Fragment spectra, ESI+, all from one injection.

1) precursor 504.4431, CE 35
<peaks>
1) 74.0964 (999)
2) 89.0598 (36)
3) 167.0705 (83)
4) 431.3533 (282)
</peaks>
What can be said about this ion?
Level 4: C32H58NO3+. Observed at 336 s.
Assigned peaks: m/z 74.0964 C4H12N+; m/z 167.0705 C9H11O3+; m/z 431.3533 C28H47O3+ loss of C4H11N

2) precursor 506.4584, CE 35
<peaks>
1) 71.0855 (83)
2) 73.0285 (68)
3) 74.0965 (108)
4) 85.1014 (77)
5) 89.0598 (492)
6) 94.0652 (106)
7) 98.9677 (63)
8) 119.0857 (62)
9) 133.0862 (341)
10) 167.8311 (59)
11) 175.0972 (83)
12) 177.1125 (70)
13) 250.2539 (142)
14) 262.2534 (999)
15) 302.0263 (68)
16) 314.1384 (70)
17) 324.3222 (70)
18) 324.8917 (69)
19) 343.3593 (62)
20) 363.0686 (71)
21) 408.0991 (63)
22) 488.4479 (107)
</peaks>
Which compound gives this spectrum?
Likely formula C32H59NO3 ([M+H]+, ion C32H60NO3+). Confidence 0.92. Observed at 339 s.
Assigned peaks: m/z 71.0855 C5H11+; m/z 73.0285 C3H5O2+; m/z 74.0965 C4H12N+; m/z 85.1014 C6H13+; m/z 94.0652 C6H8N+; m/z 119.0857 C9H11+; m/z 250.2539 C17H32N+; m/z 262.2534 C18H32N+; m/z 488.4479 C32H58NO2+ loss of H2O

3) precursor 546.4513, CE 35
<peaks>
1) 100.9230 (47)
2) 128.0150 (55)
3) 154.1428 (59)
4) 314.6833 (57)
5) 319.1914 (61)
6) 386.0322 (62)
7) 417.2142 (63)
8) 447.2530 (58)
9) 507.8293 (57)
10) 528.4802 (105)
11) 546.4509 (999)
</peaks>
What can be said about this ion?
Not annotated. Observed at 341 s.

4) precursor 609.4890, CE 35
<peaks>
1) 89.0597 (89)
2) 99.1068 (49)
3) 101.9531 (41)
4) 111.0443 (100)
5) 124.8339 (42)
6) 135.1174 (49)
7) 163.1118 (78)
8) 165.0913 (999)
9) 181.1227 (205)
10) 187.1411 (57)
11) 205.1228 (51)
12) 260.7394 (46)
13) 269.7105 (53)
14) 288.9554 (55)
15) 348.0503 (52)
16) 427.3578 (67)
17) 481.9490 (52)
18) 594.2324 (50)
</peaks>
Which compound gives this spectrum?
Ion formula C40H65O4+; adduct and structure open. Confidence 0.92. Observed at 357 s.
Assigned peaks: m/z 111.0443 C6H7O2+; m/z 135.1174 C10H15+; m/z 163.1118 C11H15O+; m/z 165.0913 C10H13O2+; m/z 181.1227 C11H17O2+; m/z 205.1228 C13H17O2+; m/z 427.3578 C29H47O2+

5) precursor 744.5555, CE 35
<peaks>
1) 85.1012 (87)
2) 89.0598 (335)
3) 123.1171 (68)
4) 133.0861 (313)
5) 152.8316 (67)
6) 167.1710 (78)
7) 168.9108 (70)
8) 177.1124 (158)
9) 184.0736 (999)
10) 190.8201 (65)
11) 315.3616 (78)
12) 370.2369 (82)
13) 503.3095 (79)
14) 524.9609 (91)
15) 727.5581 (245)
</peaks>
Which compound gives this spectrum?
Likely formula C41H78NO8P ([M+H]+, ion C41H79NO8P+). Class: Glycerophospholipids. Confidence 0.93. Observed at 358 s.
Assigned peaks: m/z 85.1012 C6H13+; m/z 123.1171 C9H15+; m/z 184.0736 C5H15NO4P+

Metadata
Organism or sample type: Homo sapiens
Acquired on: Obitrap ID-X Tribrid
Method: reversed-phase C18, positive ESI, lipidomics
Time: 219 days post-mortem
Decomposition stage: Skeletonised
Clinical group: deceased body donor
Material: tibial bone
Study: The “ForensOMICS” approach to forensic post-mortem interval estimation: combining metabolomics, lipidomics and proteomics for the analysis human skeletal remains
